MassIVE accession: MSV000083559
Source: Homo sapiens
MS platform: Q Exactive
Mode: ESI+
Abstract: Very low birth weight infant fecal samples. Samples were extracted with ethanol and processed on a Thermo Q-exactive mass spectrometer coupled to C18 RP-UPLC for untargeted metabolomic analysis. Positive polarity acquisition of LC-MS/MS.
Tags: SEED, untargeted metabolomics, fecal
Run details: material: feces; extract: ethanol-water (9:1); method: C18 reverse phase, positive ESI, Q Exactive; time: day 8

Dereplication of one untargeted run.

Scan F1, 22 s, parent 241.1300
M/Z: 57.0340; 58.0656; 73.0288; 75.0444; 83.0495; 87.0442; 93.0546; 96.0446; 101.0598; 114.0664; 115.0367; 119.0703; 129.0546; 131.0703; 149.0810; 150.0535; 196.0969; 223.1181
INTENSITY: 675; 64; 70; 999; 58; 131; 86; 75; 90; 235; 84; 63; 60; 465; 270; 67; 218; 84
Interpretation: Ion C9H21O7+, likely [M+H]+ of C9H20O7; structure open. Class: Glycerolipids.
Candidates for C9H20O7 [M+H]+, with the chance of each: OCC(O)COCC(O)COCC(O)CO (0.12); OCC(O)COCC(CO)OCC(O)CO (0.04); OCC(O)COCC(O)COC(CO)CO (0.03); other (0.81)
Peaks: 223.1181 = C9H19O6+ loss of H2O; 149.0810 = C6H13O4+ loss of C3H8O3; 131.0703 = C6H11O3+; 129.0546 = C6H9O3+; 119.0703 = C5H11O3+; 101.0598 = C5H9O2+; 93.0546 = C3H9O3+; 87.0442 = C4H7O2+; 83.0495 = C5H7O+; 75.0444 = C3H7O2+; 73.0288 = C3H5O2+; 57.0340 = C3H5O+

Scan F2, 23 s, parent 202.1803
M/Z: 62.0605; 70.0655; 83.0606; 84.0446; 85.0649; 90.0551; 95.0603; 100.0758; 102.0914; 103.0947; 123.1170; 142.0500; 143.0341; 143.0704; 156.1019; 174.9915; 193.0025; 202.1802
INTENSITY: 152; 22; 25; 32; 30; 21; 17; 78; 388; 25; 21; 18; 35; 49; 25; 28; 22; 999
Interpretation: Ion C11H24NO2+, likely [M+H]+ of C11H23NO2; structure open.
Candidates for C11H23NO2 [M+H]+, with the chance of each: 4-Hydroxy-1-(2-hydroxyethyl)-2,2,6,6-tetramethylpiperidine, CC1(C)CC(O)CC(C)(C)N1CCO (0.10); other (0.90)
Peaks: 202.1802 = precursor; 123.1170 = C9H15+ loss of C2H9NO2; 102.0914 = C5H12NO+; 100.0758 = C5H10NO+; 90.0551 = C3H8NO2+; 85.0649 = C5H9O+; 84.0446 = C4H6NO+; 70.0655 = C4H8N+; 62.0605 = C2H8NO+

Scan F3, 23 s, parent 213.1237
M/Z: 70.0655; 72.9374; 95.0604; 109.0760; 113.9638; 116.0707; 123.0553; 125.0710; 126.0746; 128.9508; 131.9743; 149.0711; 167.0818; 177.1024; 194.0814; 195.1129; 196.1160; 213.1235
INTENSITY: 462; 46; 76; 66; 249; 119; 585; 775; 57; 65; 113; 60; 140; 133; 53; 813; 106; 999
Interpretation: Ion C10H17N2O3+, likely [M+H]+ of C10H16N2O3; structure open. Class: Carboxylic acids and derivatives.
Candidates for C10H16N2O3 [M+H]+, with the chance of each: Pro-Pro, O=C(O)C1CCCN1C(=O)C1CCCN1 (0.49); other (0.51)
Peaks: 213.1235 = precursor; 195.1129 = C10H15N2O2+ loss of H2O; 177.1024 = C10H13N2O+ loss of 2 H2O; 167.0818 = C8H11N2O2+ loss of C2H6O; 149.0711 = C8H9N2O+ loss of C2H8O2; 125.0710 = C6H9N2O+ loss of C4H8O2; 123.0553 = C6H7N2O+ loss of C4H10O2; 116.0707 = C5H10NO2+ loss of C5H7NO; 109.0760 = C6H9N2+; 95.0604 = C5H7N2+; 70.0655 = C4H8N+

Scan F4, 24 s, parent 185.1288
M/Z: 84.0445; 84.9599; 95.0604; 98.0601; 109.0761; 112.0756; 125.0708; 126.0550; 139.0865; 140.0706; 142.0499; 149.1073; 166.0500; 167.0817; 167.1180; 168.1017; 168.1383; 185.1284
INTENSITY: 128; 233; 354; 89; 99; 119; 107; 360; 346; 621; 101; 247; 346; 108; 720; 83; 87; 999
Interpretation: Composition C9H17N2O2+; not identified further.
Peaks: 185.1284 = precursor; 168.1017 = C9H14NO2+ loss of NH3; 167.1180 = C9H15N2O+ loss of H2O; 149.1073 = C9H13N2+ loss of 2 H2O; 140.0706 = C7H10NO2+ loss of C2H7N; 139.0865 = C7H11N2O+ loss of C2H6O; 126.0550 = C6H8NO2+ loss of C3H9N; 125.0708 = C6H9N2O+ loss of C3H8O; 112.0756 = C6H10NO+ loss of C3H7NO; 109.0761 = C6H9N2+ loss of C3H8O2; 98.0601 = C5H8NO+ loss of C4H9NO; 95.0604 = C5H7N2+ loss of C4H10O2; 84.0445 = C4H6NO+

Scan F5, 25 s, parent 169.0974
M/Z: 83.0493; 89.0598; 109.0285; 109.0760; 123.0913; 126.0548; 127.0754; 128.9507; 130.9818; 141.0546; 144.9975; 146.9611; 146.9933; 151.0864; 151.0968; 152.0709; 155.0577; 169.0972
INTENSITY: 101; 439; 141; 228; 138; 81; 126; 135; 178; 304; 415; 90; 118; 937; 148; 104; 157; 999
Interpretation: Ion C8H13N2O2+, likely [M+H]+ of C8H12N2O2; structure open.
Peaks: 169.0972 = precursor; 152.0709 = C8H10NO2+ loss of NH3; 151.0864 = C8H11N2O+ loss of H2O; 127.0754 = C7H11O2+ loss of CH2N2; 126.0548 = C6H8NO2+ loss of C2H5N; 123.0913 = C7H11N2+ loss of CH2O2; 109.0760 = C6H9N2+ loss of C2H4O2; 109.0285 = C6H5O2+ loss of C2H8N2; 83.0493 = C5H7O+ loss of C3H6N2O

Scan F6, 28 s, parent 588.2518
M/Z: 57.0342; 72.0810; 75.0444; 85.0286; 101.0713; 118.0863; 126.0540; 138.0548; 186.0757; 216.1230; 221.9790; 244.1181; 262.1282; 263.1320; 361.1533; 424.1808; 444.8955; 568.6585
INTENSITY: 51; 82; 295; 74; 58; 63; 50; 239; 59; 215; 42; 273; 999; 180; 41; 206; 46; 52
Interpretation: Ion C23H42NO16+, likely [M+H]+ of C23H41NO16; structure open.
Peaks: 424.1808 = C17H30NO11+; 262.1282 = C11H20NO6+; 244.1181 = C11H18NO5+; 216.1230 = C10H18NO4+; 186.0757 = C8H12NO4+; 138.0548 = C7H8NO2+; 126.0540 = C6H8NO2+; 118.0863 = C5H12NO2+; 85.0286 = C4H5O2+; 75.0444 = C3H7O2+; 72.0810 = C4H10N+; 57.0342 = C3H5O+

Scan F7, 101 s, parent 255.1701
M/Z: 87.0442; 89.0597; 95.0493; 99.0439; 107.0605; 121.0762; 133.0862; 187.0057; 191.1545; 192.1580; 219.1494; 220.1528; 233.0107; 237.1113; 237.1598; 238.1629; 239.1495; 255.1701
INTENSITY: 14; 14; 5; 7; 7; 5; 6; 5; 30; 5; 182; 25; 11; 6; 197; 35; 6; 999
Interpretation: Ion C13H23N2O3+, likely [M+H]+ of C13H22N2O3; structure open.
Candidates for C13H22N2O3 [M+H]+, with the chance of each: O=C(O)CCCCCCCCC(O)c1cnc[nH]1 (in silico) (0.11); other (0.89)
Peaks: 255.1701 = precursor; 237.1598 = C13H21N2O2+ loss of H2O; 219.1494 = C13H19N2O+ loss of 2 H2O; 191.1545 = C12H19N2+ loss of CH2O2 + H2O; 87.0442 = C4H7O2+

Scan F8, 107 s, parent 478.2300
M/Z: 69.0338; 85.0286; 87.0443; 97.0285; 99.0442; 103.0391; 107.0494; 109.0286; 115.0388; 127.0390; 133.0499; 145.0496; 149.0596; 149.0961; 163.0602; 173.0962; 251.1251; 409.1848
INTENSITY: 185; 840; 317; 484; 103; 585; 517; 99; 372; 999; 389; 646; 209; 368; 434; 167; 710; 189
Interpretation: Ion C21H36NO11+, likely [M+NH4]+ of C21H32O11; structure open.
Peaks: 173.0962 = C12H13O+; 163.0602 = C6H11O5+; 149.0961 = C10H13O+; 149.0596 = C9H9O2+; 145.0496 = C6H9O4+; 133.0499 = C5H9O4+; 127.0390 = C6H7O3+; 115.0388 = C5H7O3+; 109.0286 = C6H5O2+; 107.0494 = C7H7O+; 103.0391 = C4H7O3+; 99.0442 = C5H7O2+; 97.0285 = C5H5O2+; 87.0443 = C4H7O2+; 85.0286 = C4H5O2+; 69.0338 = C4H5O+

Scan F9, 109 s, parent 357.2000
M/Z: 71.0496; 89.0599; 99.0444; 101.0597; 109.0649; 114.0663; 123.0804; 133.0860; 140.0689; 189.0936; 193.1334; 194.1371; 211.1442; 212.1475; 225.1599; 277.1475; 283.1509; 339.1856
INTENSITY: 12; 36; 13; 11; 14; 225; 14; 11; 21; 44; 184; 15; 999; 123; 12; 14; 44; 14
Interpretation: Unknown.

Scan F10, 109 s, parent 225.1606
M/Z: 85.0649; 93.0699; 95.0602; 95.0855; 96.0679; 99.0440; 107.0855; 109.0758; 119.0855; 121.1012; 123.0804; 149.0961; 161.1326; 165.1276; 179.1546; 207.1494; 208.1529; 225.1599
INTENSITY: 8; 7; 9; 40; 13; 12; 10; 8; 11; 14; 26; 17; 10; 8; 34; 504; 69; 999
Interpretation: Ion C12H21N2O2+, likely [M+H]+ of C12H20N2O2; structure open.
Candidates for C12H20N2O2 [M+H]+, with the chance of each: 8-(1-methylimidazol-2-yl)octanoic acid, Cn1ccnc1CCCCCCCC(=O)O (0.15); other (0.85)
Peaks: 225.1599 = precursor; 207.1494 = C12H19N2O+ loss of H2O; 179.1546 = C11H19N2+ loss of CH2O2; 123.0804 = C8H11O+; 95.0855 = C7H11+

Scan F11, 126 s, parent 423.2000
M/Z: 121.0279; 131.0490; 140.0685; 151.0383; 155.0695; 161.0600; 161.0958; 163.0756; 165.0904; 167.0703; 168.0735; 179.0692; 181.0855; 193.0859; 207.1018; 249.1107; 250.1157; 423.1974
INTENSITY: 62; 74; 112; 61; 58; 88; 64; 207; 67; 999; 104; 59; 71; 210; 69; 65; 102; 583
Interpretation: Not annotated.

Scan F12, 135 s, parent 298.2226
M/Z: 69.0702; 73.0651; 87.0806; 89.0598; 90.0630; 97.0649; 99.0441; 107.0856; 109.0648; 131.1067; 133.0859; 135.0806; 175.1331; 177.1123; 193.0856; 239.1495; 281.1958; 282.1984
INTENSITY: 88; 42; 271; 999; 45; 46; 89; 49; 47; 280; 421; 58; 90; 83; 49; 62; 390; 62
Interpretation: Ion C13H32NO6+, likely [M+NH4]+ of C13H28O6; structure open.
Peaks: 281.1958 = C13H29O6+ loss of NH3; 239.1495 = C10H23O6+ loss of C3H9N; 135.0806 = C9H11O+; 133.0859 = C6H13O3+; 131.1067 = C7H15O2+; 109.0648 = C7H9O+; 107.0856 = C8H11+; 99.0441 = C5H7O2+; 97.0649 = C6H9O+; 89.0598 = C4H9O2+; 87.0806 = C5H11O+; 73.0651 = C4H9O+; 69.0702 = C5H9+

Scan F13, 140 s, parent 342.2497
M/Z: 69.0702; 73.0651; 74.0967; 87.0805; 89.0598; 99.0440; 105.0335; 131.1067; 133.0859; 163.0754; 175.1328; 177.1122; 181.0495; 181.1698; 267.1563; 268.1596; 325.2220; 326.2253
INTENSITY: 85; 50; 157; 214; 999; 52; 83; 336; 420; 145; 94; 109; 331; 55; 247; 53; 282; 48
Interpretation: Ion C15H36NO7+, likely [M+NH4]+ of C15H32O7; structure open. Class: Organooxygen compounds.
Candidates for C15H32O7 [M+NH4]+, with the chance of each: CCCOCCOCCOCCOCCOCCOCCO (0.38); CC(C)OCCOCCOCCOCCOCCOCCO (0.04); other (0.58)
Peaks: 325.2220 = C15H33O7+ loss of NH3; 177.1122 = C8H17O4+; 175.1328 = C9H19O3+; 163.0754 = C10H11O2+; 133.0859 = C6H13O3+; 131.1067 = C7H15O2+; 105.0335 = C7H5O+; 99.0440 = C5H7O2+; 89.0598 = C4H9O2+; 87.0805 = C5H11O+; 73.0651 = C4H9O+; 69.0702 = C5H9+

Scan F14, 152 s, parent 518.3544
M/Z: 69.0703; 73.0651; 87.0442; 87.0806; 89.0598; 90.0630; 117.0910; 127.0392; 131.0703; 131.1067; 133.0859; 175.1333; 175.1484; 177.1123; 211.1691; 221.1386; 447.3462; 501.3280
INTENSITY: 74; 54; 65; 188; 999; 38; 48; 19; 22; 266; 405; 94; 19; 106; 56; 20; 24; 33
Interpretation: Level 3: related to the [M+NH4]+ ion of dodecaethylene glycol, OCCOCCOCCOCCOCCOCCOCCOCCOCCOCCOCCOCCO, with -CH2O2 (-46.0055 Da). 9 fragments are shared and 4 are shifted. Likely C23H48O11, observed as [M+NH4]+. The formula is firmer than the structure.
Peaks: 501.3280 = C23H49O11+ loss of NH3; 221.1386 = C10H21O5+; 177.1123 = C8H17O4+; 175.1333 = C9H19O3+; 133.0859 = C6H13O3+; 131.1067 = C7H15O2+; 131.0703 = C6H11O3+; 117.0910 = C6H13O2+; 89.0598 = C4H9O2+; 87.0806 = C5H11O+; 87.0442 = C4H7O2+; 73.0651 = C4H9O+

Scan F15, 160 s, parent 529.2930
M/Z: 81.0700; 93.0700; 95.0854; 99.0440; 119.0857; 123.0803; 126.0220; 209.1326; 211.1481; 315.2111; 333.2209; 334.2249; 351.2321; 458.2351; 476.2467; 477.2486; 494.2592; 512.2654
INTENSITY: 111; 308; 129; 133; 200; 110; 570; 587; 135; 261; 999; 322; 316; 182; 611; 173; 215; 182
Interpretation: Ion C26H45N2O7S+, likely [M+NH4]+ of C26H41NO7S; structure open. Class: Steroids and steroid derivatives.
Peaks: 512.2654 = C26H42NO7S+ loss of NH3; 494.2592 = C26H40NO6S+ loss of H2O + NH3; 476.2467 = C26H38NO5S+ loss of 2 H2O + NH3; 458.2351 = C26H36NO4S+ loss of H9NO3; 211.1481 = C16H19+; 126.0220 = C2H8NO3S+; 123.0803 = C8H11O+; 119.0857 = C9H11+; 99.0440 = C5H7O2+; 95.0854 = C7H11+; 93.0700 = C7H9+; 81.0700 = C6H9+

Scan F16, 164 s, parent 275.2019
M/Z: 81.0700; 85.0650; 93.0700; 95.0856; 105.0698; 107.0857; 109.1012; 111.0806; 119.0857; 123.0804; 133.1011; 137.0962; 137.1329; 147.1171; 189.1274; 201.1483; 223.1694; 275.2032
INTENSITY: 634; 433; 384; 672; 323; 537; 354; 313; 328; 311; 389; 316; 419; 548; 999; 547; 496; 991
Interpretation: Not annotated.

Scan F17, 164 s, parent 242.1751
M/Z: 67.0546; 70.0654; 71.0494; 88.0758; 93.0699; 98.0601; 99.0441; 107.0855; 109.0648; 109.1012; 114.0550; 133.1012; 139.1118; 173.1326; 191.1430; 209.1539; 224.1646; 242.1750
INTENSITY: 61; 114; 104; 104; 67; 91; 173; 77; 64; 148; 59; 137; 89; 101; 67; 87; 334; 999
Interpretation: Composition C13H24NO3+; not identified further.
Peaks: 242.1750 = precursor; 224.1646 = C13H22NO2+ loss of H2O; 139.1118 = C9H15O+; 133.1012 = C10H13+; 114.0550 = C5H8NO2+; 109.1012 = C8H13+; 109.0648 = C7H9O+; 107.0855 = C8H11+; 99.0441 = C5H7O2+; 98.0601 = C5H8NO+; 93.0699 = C7H9+; 88.0758 = C4H10NO+; 71.0494 = C4H7O+; 70.0654 = C4H8N+; 67.0546 = C5H7+

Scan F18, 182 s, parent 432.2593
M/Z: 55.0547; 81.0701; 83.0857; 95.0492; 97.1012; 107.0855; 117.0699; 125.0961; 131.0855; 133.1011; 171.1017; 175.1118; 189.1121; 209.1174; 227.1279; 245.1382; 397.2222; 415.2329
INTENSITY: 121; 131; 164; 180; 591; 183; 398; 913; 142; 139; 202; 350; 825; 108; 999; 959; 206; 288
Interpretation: Ion C21H38NO8+, likely [M+NH4]+ of C21H34O8; structure open.
Peaks: 415.2329 = C21H35O8+ loss of NH3; 397.2222 = C21H33O7+ loss of H2O + NH3; 245.1382 = C12H21O5+; 227.1279 = C12H19O4+; 209.1174 = C12H17O3+; 189.1121 = C9H17O4+; 175.1118 = C12H15O+; 171.1017 = C9H15O3+; 133.1011 = C10H13+; 131.0855 = C10H11+; 125.0961 = C8H13O+; 117.0699 = C9H9+; 107.0855 = C8H11+; 97.1012 = C7H13+; 95.0492 = C6H7O+; 83.0857 = C6H11+; 81.0701 = C6H9+; 55.0547 = C4H7+

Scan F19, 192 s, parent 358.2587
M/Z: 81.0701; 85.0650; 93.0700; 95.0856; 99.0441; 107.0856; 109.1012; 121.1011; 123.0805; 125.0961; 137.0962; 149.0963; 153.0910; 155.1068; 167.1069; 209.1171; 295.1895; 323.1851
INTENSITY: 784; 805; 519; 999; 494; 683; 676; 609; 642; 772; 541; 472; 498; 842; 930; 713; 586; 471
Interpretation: Composition C19H36NO5+; not identified further.
Peaks: 295.1895 = C17H27O4+ loss of C2H9NO; 167.1069 = C10H15O2+; 155.1068 = C9H15O2+; 153.0910 = C9H13O2+; 149.0963 = C10H13O+; 137.0962 = C9H13O+; 125.0961 = C8H13O+; 123.0805 = C8H11O+; 121.1011 = C9H13+; 109.1012 = C8H13+; 107.0856 = C8H11+; 99.0441 = C5H7O2+; 95.0856 = C7H11+; 93.0700 = C7H9+; 85.0650 = C5H9O+; 81.0701 = C6H9+

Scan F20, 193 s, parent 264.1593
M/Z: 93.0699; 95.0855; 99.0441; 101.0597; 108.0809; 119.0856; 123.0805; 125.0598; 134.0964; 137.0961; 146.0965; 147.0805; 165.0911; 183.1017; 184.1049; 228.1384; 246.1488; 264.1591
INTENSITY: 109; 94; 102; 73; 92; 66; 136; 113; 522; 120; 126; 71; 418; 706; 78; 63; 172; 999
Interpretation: Composition C15H22NO3+; not identified further.
Peaks: 264.1591 = precursor; 246.1488 = C15H20NO2+ loss of H2O; 228.1384 = C15H18NO+ loss of 2 H2O; 183.1017 = C10H15O3+ loss of C5H7N; 165.0911 = C10H13O2+ loss of C5H9NO; 147.0805 = C10H11O+; 146.0965 = C10H12N+; 137.0961 = C9H13O+; 134.0964 = C9H12N+; 125.0598 = C7H9O2+; 123.0805 = C8H11O+; 119.0856 = C9H11+; 108.0809 = C7H10N+; 101.0597 = C5H9O2+; 99.0441 = C5H7O2+; 95.0855 = C7H11+; 93.0699 = C7H9+

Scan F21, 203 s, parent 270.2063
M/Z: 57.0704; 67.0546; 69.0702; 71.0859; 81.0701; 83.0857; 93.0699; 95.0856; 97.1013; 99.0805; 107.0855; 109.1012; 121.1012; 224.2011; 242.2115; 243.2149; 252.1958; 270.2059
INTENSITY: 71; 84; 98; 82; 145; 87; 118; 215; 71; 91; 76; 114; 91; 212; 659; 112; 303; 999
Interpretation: Composition C15H28NO3+; not identified further.
Peaks: 270.2059 = precursor; 252.1958 = C15H26NO2+ loss of H2O; 242.2115 = C14H28NO2+ loss of CO; 224.2011 = C14H26NO+ loss of CH2O2; 121.1012 = C9H13+; 109.1012 = C8H13+; 107.0855 = C8H11+; 99.0805 = C6H11O+; 97.1013 = C7H13+; 95.0856 = C7H11+; 93.0699 = C7H9+; 83.0857 = C6H11+; 81.0701 = C6H9+; 71.0859 = C5H11+; 69.0702 = C5H9+; 67.0546 = C5H7+; 57.0704 = C4H9+

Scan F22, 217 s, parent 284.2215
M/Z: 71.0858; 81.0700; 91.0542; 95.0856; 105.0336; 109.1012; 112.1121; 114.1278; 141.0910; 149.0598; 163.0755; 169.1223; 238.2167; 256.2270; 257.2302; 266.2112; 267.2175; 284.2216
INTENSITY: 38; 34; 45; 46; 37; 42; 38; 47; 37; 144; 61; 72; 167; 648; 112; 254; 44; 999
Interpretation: Composition C16H30NO3+; not identified further.
Peaks: 284.2216 = precursor; 266.2112 = C16H28NO2+ loss of H2O; 256.2270 = C15H30NO2+ loss of CO; 238.2167 = C15H28NO+ loss of CH2O2; 169.1223 = C10H17O2+; 149.0598 = C9H9O2+; 141.0910 = C8H13O2+; 114.1278 = C7H16N+; 112.1121 = C7H14N+; 109.1012 = C8H13+; 105.0336 = C7H5O+; 95.0856 = C7H11+; 91.0542 = C7H7+; 81.0700 = C6H9+; 71.0858 = C5H11+

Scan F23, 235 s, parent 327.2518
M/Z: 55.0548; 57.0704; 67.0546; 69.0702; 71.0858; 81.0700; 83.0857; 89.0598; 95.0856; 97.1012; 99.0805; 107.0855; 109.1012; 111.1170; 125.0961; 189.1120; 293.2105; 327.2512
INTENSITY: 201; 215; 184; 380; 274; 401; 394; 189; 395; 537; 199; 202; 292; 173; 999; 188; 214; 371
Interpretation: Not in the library, but it fragments like FA 18:2;O offset by +30.0106 = +CH2O. 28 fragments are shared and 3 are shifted. That gives C19H34O4 ([M+H]+). Treat the relationship as a lead only.
Peaks: 327.2512 = precursor; 189.1120 = C9H17O4+; 125.0961 = C8H13O+; 111.1170 = C8H15+; 109.1012 = C8H13+; 107.0855 = C8H11+; 99.0805 = C6H11O+; 97.1012 = C7H13+; 95.0856 = C7H11+; 83.0857 = C6H11+; 81.0700 = C6H9+; 71.0858 = C5H11+; 69.0702 = C5H9+; 67.0546 = C5H7+; 57.0704 = C4H9+; 55.0548 = C4H7+

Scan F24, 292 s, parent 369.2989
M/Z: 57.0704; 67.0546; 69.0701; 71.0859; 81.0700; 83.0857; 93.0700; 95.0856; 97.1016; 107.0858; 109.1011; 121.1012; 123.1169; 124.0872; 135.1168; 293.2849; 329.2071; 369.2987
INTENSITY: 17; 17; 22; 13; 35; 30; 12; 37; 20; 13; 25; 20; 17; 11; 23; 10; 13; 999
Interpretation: Composition C22H41O4+; not identified further.
Peaks: 369.2987 = precursor; 293.2849 = C20H37O+ loss of C2H4O3; 135.1168 = C10H15+; 123.1169 = C9H15+; 121.1012 = C9H13+; 109.1011 = C8H13+; 107.0858 = C8H11+; 97.1016 = C7H13+; 95.0856 = C7H11+; 93.0700 = C7H9+; 83.0857 = C6H11+; 81.0700 = C6H9+; 71.0859 = C5H11+; 69.0701 = C5H9+; 67.0546 = C5H7+; 57.0704 = C4H9+

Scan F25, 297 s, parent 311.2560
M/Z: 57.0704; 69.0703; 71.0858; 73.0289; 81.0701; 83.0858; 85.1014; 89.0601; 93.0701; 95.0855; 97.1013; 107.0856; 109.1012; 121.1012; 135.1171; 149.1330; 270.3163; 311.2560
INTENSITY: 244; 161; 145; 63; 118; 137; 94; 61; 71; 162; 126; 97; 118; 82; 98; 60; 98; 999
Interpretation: Composition C19H35O3+; not identified further.
Peaks: 311.2560 = precursor; 149.1330 = C11H17+; 135.1171 = C10H15+; 121.1012 = C9H13+; 109.1012 = C8H13+; 107.0856 = C8H11+; 97.1013 = C7H13+; 95.0855 = C7H11+; 93.0701 = C7H9+; 85.1014 = C6H13+; 83.0858 = C6H11+; 81.0701 = C6H9+; 73.0289 = C3H5O2+; 71.0858 = C5H11+; 69.0703 = C5H9+; 57.0704 = C4H9+

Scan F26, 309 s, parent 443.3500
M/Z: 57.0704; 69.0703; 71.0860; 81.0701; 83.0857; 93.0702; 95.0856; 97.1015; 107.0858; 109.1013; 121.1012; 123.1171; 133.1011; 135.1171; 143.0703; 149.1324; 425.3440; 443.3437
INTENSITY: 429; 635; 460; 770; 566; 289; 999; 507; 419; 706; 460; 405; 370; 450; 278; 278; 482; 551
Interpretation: Level 3: related to FA 22:1, with +C7H4O (+104.0262 Da). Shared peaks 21, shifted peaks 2. Likely C29H46O3, observed as [M+H]+. The link is tentative.
Peaks: 425.3440 = C29H45O2+ loss of H2O; 149.1324 = C11H17+; 135.1171 = C10H15+; 123.1171 = C9H15+; 121.1012 = C9H13+; 109.1013 = C8H13+; 107.0858 = C8H11+; 97.1015 = C7H13+; 95.0856 = C7H11+; 93.0702 = C7H9+; 83.0857 = C6H11+; 81.0701 = C6H9+; 71.0860 = C5H11+; 69.0703 = C5H9+; 57.0704 = C4H9+

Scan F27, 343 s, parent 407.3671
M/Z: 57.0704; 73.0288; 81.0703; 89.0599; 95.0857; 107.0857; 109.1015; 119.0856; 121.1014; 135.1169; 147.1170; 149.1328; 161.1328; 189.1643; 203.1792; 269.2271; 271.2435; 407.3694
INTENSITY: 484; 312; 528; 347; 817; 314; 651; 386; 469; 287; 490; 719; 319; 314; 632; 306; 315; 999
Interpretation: Composition C30H47+; not identified further.
Peaks: 407.3694 = precursor; 271.2435 = C20H31+; 269.2271 = C20H29+; 203.1792 = C15H23+; 189.1643 = C14H21+; 161.1328 = C12H17+; 149.1328 = C11H17+; 147.1170 = C11H15+; 135.1169 = C10H15+; 121.1014 = C9H13+; 119.0856 = C9H11+; 109.1015 = C8H13+; 107.0857 = C8H11+; 95.0857 = C7H11+; 81.0703 = C6H9+; 57.0704 = C4H9+

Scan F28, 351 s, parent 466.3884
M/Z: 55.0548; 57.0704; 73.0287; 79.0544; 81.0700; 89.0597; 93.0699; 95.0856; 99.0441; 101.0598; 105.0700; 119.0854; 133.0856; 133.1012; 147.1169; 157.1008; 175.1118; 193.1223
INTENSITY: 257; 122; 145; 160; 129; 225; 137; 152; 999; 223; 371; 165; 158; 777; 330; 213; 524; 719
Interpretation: Ion C28H52NO4+, likely [M+NH4]+ of C28H48O4; structure open.
Peaks: 193.1223 = C12H17O2+; 175.1118 = C12H15O+; 157.1008 = C12H13+; 147.1169 = C11H15+; 133.1012 = C10H13+; 119.0854 = C9H11+; 105.0700 = C8H9+; 101.0598 = C5H9O2+; 99.0441 = C5H7O2+; 95.0856 = C7H11+; 93.0699 = C7H9+; 81.0700 = C6H9+; 79.0544 = C6H7+; 73.0287 = C3H5O2+; 57.0704 = C4H9+; 55.0548 = C4H7+

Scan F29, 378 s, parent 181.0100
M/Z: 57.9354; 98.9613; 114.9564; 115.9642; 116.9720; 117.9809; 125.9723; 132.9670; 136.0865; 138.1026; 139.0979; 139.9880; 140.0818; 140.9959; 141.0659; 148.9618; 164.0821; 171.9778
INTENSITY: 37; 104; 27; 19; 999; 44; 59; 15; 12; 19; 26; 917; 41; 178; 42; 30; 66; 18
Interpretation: No confident match or formula.

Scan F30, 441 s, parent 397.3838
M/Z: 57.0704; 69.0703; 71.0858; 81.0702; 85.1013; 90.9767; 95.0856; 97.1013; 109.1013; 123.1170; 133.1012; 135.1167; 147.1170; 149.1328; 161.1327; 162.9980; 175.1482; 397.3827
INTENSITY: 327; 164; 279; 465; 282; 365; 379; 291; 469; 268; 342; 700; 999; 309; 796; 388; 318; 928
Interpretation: Composition C29H49+; not identified further. Class: Steroids and steroid derivatives.
Candidates for C29H52O2 [M+H-2H2O]+, with the chance of each: CCC(CCC(C)C1CCC2C3CCC4CC(O)CCC4(C)C3CC(O)C12C)C(C)C (0.06); Stigmastane-3,6-diol, CCC(CCC(C)C1CCC2C3CC(O)C4CC(O)CCC4(C)C3CCC12C)C(C)C (0.05); other (0.89)
Peaks: 397.3827 = precursor; 175.1482 = C13H19+; 161.1327 = C12H17+; 149.1328 = C11H17+; 147.1170 = C11H15+; 135.1167 = C10H15+; 133.1012 = C10H13+; 123.1170 = C9H15+; 109.1013 = C8H13+; 97.1013 = C7H13+; 95.0856 = C7H11+; 85.1013 = C6H13+; 81.0702 = C6H9+; 71.0858 = C5H11+; 69.0703 = C5H9+; 57.0704 = C4H9+

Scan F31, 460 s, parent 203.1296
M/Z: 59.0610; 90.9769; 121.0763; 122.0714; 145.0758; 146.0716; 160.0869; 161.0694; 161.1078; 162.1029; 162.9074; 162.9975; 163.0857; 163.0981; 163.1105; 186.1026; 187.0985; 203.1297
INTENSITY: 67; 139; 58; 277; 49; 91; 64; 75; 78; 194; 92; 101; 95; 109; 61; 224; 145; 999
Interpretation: Composition C11H15N4+; not identified further.
Peaks: 203.1297 = precursor; 187.0985 = C10H11N4+ loss of CH4; 186.1026 = C11H12N3+ loss of NH3; 163.1105 = C9H13N3+•; 163.0981 = C8H11N4+ loss of C3H4; 162.1029 = C9H12N3+ loss of C2H3N; 161.1078 = C10H13N2+ loss of CH2N2; 160.0869 = C9H10N3+ loss of C2H5N; 146.0716 = C8H8N3+ loss of C3H7N; 145.0758 = C9H9N2+ loss of C2H6N2; 122.0714 = C6H8N3+ loss of C5H7N; 121.0763 = C7H9N2+ loss of C4H6N2; 59.0610 = C2H7N2+
